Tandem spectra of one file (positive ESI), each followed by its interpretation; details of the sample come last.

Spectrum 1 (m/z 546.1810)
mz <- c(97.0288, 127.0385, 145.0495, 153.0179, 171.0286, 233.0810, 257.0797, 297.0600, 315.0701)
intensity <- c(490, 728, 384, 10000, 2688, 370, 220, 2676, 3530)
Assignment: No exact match. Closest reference: GG-DMC, COc1cc(C2OC3C(OC2CO)OC(COC(=O)c2cc(O)c(O)c(O)c2)C(O)C3O)cc(OC)c1O ([M+NH4]+ 558.1817), shifted by -12.0000 (-C). Ion C23H32NO14+, neutral C23H28O14. The link is tentative. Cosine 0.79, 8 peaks. RT = 205 s.
Peak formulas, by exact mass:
315.0701 = C13H15O9+
297.0600 = C13H13O8+
171.0286 = C7H7O5+
153.0179 = C7H5O4+
145.0495 = C6H9O4+
127.0385 = C6H7O3+
97.0288 = C5H5O2+

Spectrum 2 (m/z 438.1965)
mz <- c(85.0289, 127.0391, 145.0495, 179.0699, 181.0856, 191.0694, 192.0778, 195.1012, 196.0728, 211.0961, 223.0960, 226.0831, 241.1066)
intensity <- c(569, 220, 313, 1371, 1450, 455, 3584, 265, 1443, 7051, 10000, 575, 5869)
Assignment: C18H32NO11+; most likely C18H28O11 as [M+NH4]+. No structure assigned. RT = 210 s.
Peak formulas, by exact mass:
241.1066 = C12H17O5+
223.0960 = C12H15O4+
211.0961 = C11H15O4+
196.0728 = C10H12O4+•
192.0778 = C11H12O3+•
191.0694 = C11H11O3+
181.0856 = C10H13O3+
179.0699 = C10H11O3+
85.0289 = C4H5O2+

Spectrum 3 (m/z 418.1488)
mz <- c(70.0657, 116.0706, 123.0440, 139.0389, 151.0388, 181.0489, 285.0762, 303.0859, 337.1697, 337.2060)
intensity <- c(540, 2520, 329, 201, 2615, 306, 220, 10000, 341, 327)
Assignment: C21H24NO8+; most likely C21H23NO8 as [M+H]+. No structure assigned. RT = 210 s.
Peak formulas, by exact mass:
303.0859 = C16H15O6+
151.0388 = C8H7O3+
116.0706 = C5H10NO2+
70.0657 = C4H8N+
Chance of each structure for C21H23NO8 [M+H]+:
17% O=C(O)C1CCCN1Cc1c(O)cc(O)c2c1OC(c1ccc(O)c(O)c1)C(O)C2 (in silico)
83% not listed

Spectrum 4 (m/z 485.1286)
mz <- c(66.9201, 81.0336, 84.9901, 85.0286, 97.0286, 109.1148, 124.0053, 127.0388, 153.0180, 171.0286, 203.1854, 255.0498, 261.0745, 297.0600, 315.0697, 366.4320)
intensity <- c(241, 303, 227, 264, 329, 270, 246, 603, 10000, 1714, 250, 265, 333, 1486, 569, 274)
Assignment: The ion is C21H25O13+. RT = 216 s.
Peak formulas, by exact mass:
315.0697 = C13H15O9+
297.0600 = C13H13O8+
171.0286 = C7H7O5+
153.0180 = C7H5O4+
127.0388 = C6H7O3+

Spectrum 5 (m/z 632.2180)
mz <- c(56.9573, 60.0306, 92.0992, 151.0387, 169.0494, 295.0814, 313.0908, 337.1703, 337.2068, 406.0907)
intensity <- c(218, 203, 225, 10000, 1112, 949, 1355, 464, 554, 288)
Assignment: C27H38NO16+; most likely C27H34O16 as [M+NH4]+. No structure assigned. RT = 222 s.
Peak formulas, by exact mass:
313.0908 = C14H17O8+
295.0814 = C14H15O7+
169.0494 = C8H9O4+
151.0387 = C8H7O3+

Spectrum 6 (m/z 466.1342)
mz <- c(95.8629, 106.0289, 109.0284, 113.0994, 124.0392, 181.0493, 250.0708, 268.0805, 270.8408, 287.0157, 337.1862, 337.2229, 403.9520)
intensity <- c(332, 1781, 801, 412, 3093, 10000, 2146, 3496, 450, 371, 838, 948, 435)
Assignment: C21H24NO11+; most likely C21H23NO11 as [M+H]+. No structure assigned. RT = 225 s.
Peak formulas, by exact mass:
268.0805 = C12H14NO6+
250.0708 = C12H12NO5+
181.0493 = C9H9O4+
124.0392 = C6H6NO2+
109.0284 = C6H5O2+
106.0289 = C6H4NO+

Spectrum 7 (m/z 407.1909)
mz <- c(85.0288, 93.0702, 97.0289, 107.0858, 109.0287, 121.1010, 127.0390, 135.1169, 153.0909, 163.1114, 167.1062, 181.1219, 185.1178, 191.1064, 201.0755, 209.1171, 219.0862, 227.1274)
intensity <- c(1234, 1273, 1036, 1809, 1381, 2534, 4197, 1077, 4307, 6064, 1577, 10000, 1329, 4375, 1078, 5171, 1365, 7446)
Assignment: The ion is C18H31O10+. RT = 226 s.
Peak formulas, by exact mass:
227.1274 = C12H19O4+
219.0862 = C9H15O6+
209.1171 = C12H17O3+
201.0755 = C9H13O5+
191.1064 = C12H15O2+
185.1178 = C10H17O3+
181.1219 = C11H17O2+
167.1062 = C10H15O2+
163.1114 = C11H15O+
153.0909 = C9H13O2+
135.1169 = C10H15+
127.0390 = C6H7O3+
121.1010 = C9H13+
109.0287 = C6H5O2+
107.0858 = C8H11+
97.0289 = C5H5O2+
93.0702 = C7H9+
85.0288 = C4H5O2+

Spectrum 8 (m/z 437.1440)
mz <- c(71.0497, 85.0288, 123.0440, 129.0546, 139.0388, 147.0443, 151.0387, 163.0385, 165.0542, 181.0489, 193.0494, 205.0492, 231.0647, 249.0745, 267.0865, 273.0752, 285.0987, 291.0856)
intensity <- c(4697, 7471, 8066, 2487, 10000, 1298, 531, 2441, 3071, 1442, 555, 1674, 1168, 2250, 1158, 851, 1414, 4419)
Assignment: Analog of Catechin 3-O-glucose (OCC1OC(OC2Cc3c(O)cc(O)cc3OC2c2ccc(O)c(O)c2)C(O)C(O)C1O); mass difference -15.9949, -O. Likely C21H24O10, observed as [M+H]+. The scaffold is a hypothesis. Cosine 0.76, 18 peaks. RT = 230 s.
Peak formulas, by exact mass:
291.0856 = C15H15O6+
273.0752 = C15H13O5+
267.0865 = C13H15O6+
231.0647 = C13H11O4+
205.0492 = C11H9O4+
181.0489 = C9H9O4+
165.0542 = C9H9O3+
163.0385 = C9H7O3+
151.0387 = C8H7O3+
147.0443 = C9H7O2+
139.0388 = C7H7O3+
129.0546 = C6H9O3+
123.0440 = C7H7O2+
85.0288 = C4H5O2+

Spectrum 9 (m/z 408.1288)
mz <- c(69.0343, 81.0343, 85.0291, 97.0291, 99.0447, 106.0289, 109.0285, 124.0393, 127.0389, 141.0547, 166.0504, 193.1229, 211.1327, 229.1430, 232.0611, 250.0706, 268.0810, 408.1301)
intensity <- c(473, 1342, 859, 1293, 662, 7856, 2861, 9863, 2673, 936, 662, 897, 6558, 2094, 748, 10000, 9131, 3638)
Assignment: C19H22NO9+; most likely C19H21NO9 as [M+H]+. No structure assigned. RT = 236 s.
Peak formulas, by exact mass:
408.1301 = C19H22NO9+ precursor
268.0810 = C12H14NO6+
250.0706 = C12H12NO5+
232.0611 = C12H10NO4+
193.1229 = C12H17O2+
166.0504 = C8H8NO3+
141.0547 = C7H9O3+
127.0389 = C6H7O3+
124.0393 = C6H6NO2+
109.0285 = C6H5O2+
106.0289 = C6H4NO+
99.0447 = C5H7O2+
97.0291 = C5H5O2+
85.0291 = C4H5O2+
81.0343 = C5H5O+
69.0343 = C4H5O+

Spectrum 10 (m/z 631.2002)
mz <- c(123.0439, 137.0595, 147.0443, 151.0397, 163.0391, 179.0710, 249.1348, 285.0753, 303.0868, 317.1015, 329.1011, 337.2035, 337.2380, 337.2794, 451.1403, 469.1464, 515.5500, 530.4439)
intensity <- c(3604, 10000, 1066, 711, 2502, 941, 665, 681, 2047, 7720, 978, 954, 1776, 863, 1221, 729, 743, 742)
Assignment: C31H35O14+; most likely C31H34O14 as [M+H]+. No structure assigned. RT = 242 s.
Peak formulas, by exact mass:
329.1011 = C18H17O6+
317.1015 = C17H17O6+
303.0868 = C16H15O6+
285.0753 = C16H13O5+
179.0710 = C10H11O3+
163.0391 = C9H7O3+
151.0397 = C8H7O3+
147.0443 = C9H7O2+
137.0595 = C8H9O2+
123.0439 = C7H7O2+

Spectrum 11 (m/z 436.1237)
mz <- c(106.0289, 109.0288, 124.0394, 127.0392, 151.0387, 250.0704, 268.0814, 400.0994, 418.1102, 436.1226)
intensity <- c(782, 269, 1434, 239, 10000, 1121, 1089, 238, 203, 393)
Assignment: The ion is C20H22NO10+. RT = 244 s.
Peak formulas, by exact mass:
436.1226 = C20H22NO10+ precursor
268.0814 = C12H14NO6+
250.0704 = C12H12NO5+
151.0387 = C8H7O3+
124.0394 = C6H6NO2+
106.0289 = C6H4NO+

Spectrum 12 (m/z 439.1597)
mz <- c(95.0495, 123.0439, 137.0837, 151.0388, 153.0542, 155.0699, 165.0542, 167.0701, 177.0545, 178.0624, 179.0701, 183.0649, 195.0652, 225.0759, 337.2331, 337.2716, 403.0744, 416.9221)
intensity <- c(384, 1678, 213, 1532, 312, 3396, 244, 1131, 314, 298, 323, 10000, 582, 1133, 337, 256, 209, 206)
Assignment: C21H27O10+; most likely C21H26O10 as [M+H]+. No structure assigned. RT = 245 s.
Peak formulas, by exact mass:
225.0759 = C11H13O5+
195.0652 = C10H11O4+
183.0649 = C9H11O4+
167.0701 = C9H11O3+
155.0699 = C8H11O3+
151.0388 = C8H7O3+
123.0439 = C7H7O2+
Chance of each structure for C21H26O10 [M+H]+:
19% COc1cc(C(O)C(CO)Oc2c(OC)cc(C(=O)CO)cc2OC)cc(OC)c1O (in silico)
81% not listed

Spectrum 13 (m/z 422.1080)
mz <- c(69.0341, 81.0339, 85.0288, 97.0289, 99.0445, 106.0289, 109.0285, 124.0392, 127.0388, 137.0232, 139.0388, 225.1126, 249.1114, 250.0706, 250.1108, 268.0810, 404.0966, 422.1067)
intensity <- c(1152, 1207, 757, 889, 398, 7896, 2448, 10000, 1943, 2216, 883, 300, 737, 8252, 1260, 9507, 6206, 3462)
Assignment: The ion is C19H20NO10+. RT = 245 s.
Peak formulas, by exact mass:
422.1067 = C19H20NO10+ precursor
404.0966 = C19H18NO9+
268.0810 = C12H14NO6+
250.0706 = C12H12NO5+
249.1114 = C14H17O4+
139.0388 = C7H7O3+
137.0232 = C7H5O3+
127.0388 = C6H7O3+
124.0392 = C6H6NO2+
109.0285 = C6H5O2+
106.0289 = C6H4NO+
97.0289 = C5H5O2+
85.0288 = C4H5O2+
81.0339 = C5H5O+
69.0341 = C4H5O+

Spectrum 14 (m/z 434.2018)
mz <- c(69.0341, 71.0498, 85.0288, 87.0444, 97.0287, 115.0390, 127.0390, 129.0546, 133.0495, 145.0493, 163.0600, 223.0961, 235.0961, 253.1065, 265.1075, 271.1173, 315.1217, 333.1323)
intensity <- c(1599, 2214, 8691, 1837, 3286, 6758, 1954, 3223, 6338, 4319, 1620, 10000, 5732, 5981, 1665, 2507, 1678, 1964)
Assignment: C19H32NO10+; most likely C19H28O10 as [M+NH4]+. No structure assigned. RT = 251 s.
Peak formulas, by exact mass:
333.1323 = C18H21O6+
315.1217 = C18H19O5+
271.1173 = C13H19O6+
253.1065 = C13H17O5+
235.0961 = C13H15O4+
223.0961 = C12H15O4+
163.0600 = C6H11O5+
145.0493 = C6H9O4+
133.0495 = C5H9O4+
129.0546 = C6H9O3+
127.0390 = C6H7O3+
115.0390 = C5H7O3+
97.0287 = C5H5O2+
87.0444 = C4H7O2+
85.0288 = C4H5O2+
71.0498 = C4H7O+
69.0341 = C4H5O+

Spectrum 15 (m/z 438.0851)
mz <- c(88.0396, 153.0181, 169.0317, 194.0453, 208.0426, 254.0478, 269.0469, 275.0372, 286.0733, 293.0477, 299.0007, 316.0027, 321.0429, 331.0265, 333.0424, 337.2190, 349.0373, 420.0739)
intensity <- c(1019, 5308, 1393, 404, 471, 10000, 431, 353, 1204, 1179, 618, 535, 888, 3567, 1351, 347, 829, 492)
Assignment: The ion is C19H20NO9S+. RT = 259 s.
Peak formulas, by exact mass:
420.0739 = C19H18NO8S+
349.0373 = C16H13O7S+
333.0424 = C16H13O6S+
331.0265 = C16H11O6S+
321.0429 = C15H13O6S+
293.0477 = C14H13O5S+
286.0733 = C12H16NO5S+
269.0469 = C12H13O5S+
254.0478 = C11H12NO4S+
208.0426 = C10H10NO2S+
194.0453 = C9H8NO4+
169.0317 = C8H9O2S+
153.0181 = C7H5O4+
88.0396 = C3H6NO2+

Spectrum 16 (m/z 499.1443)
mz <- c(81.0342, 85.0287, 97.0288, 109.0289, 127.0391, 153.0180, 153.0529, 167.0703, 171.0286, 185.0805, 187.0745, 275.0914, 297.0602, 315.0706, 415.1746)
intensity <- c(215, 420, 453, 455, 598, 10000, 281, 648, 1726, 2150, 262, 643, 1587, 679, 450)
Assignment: C22H27O13+; most likely C22H26O13 as [M+H]+. No structure assigned. Class: Organooxygen compounds. RT = 262 s.
Peak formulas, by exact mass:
315.0706 = C13H15O9+
297.0602 = C13H13O8+
275.0914 = C15H15O5+
185.0805 = C9H13O4+
171.0286 = C7H7O5+
167.0703 = C9H11O3+
153.0180 = C7H5O4+
127.0391 = C6H7O3+
109.0289 = C6H5O2+
97.0288 = C5H5O2+
85.0287 = C4H5O2+
Chance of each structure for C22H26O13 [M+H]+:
44% COc1cc(OC2OC(COC(=O)c3cc(O)c(O)c(O)c3)C(O)C(O)C2O)cc(OC)c1OC
3% COc1cc(OC)c(OC2OC(COC(=O)c3cc(O)c(O)c(O)c3)C(O)C(O)C2O)c(OC)c1
53% not listed

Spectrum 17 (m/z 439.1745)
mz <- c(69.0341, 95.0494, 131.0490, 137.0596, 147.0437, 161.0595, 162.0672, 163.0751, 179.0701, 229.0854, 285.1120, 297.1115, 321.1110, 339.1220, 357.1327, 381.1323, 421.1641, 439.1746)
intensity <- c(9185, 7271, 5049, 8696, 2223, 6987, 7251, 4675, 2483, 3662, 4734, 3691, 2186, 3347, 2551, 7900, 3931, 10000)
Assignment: The ion is C25H27O7+. RT = 271 s.
Peak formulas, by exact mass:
439.1746 = C25H27O7+ precursor
421.1641 = C25H25O6+
381.1323 = C22H21O6+
357.1327 = C20H21O6+
339.1220 = C20H19O5+
321.1110 = C20H17O4+
297.1115 = C18H17O4+
285.1120 = C17H17O4+
229.0854 = C14H13O3+
179.0701 = C10H11O3+
163.0751 = C10H11O2+
162.0672 = C10H10O2+•
161.0595 = C10H9O2+
147.0437 = C9H7O2+
137.0596 = C8H9O2+
131.0490 = C9H7O+
95.0494 = C6H7O+
69.0341 = C4H5O+

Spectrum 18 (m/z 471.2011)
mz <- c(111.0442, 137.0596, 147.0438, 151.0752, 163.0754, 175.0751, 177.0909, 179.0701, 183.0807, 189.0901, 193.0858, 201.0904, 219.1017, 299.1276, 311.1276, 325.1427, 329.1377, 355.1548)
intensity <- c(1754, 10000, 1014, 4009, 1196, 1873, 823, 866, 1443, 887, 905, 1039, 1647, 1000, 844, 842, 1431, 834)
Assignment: The ion is C26H31O8+. RT = 276 s.
Peak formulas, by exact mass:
355.1548 = C21H23O5+
329.1377 = C19H21O5+
325.1427 = C20H21O4+
311.1276 = C19H19O4+
299.1276 = C18H19O4+
219.1017 = C13H15O3+
201.0904 = C13H13O2+
193.0858 = C11H13O3+
189.0901 = C12H13O2+
183.0807 = C13H11O+
179.0701 = C10H11O3+
177.0909 = C11H13O2+
175.0751 = C11H11O2+
163.0754 = C10H11O2+
151.0752 = C9H11O2+
147.0438 = C9H7O2+
137.0596 = C8H9O2+
111.0442 = C6H7O2+

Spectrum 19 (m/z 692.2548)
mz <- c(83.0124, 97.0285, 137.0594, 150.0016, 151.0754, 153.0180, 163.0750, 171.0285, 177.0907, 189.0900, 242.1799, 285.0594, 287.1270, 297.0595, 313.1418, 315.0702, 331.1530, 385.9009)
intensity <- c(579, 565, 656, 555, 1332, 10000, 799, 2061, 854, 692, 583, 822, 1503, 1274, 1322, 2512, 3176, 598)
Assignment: C33H42NO15+; most likely C33H38O15 as [M+NH4]+. No structure assigned. RT = 283 s.
Peak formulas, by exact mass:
331.1530 = C19H23O5+
315.0702 = C13H15O9+
297.0595 = C13H13O8+
287.1270 = C17H19O4+
285.0594 = C12H13O8+
189.0900 = C12H13O2+
177.0907 = C11H13O2+
171.0285 = C7H7O5+
163.0750 = C10H11O2+
153.0180 = C7H5O4+
151.0754 = C9H11O2+
137.0594 = C8H9O2+
97.0285 = C5H5O2+
83.0124 = C4H3O2+

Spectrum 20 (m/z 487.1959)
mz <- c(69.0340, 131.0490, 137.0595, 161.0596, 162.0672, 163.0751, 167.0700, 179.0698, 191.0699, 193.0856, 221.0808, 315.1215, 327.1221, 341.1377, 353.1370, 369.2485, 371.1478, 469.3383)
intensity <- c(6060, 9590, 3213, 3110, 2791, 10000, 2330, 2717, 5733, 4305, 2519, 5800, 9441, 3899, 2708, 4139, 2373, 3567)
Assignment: The ion is C26H31O9+. RT = 288 s.
Peak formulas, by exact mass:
371.1478 = C21H23O6+
353.1370 = C21H21O5+
341.1377 = C20H21O5+
327.1221 = C19H19O5+
315.1215 = C18H19O5+
221.0808 = C12H13O4+
193.0856 = C11H13O3+
191.0699 = C11H11O3+
179.0698 = C10H11O3+
167.0700 = C9H11O3+
163.0751 = C10H11O2+
162.0672 = C10H10O2+•
161.0596 = C10H9O2+
137.0595 = C8H9O2+
131.0490 = C9H7O+
69.0340 = C4H5O+

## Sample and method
Organism or sample type: Quercus suber
Instrument: Orbitrap Fusion
Material: stem
Setting: botanical garden, adult live plants
Dataset: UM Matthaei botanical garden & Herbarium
Tags: Plant peptides
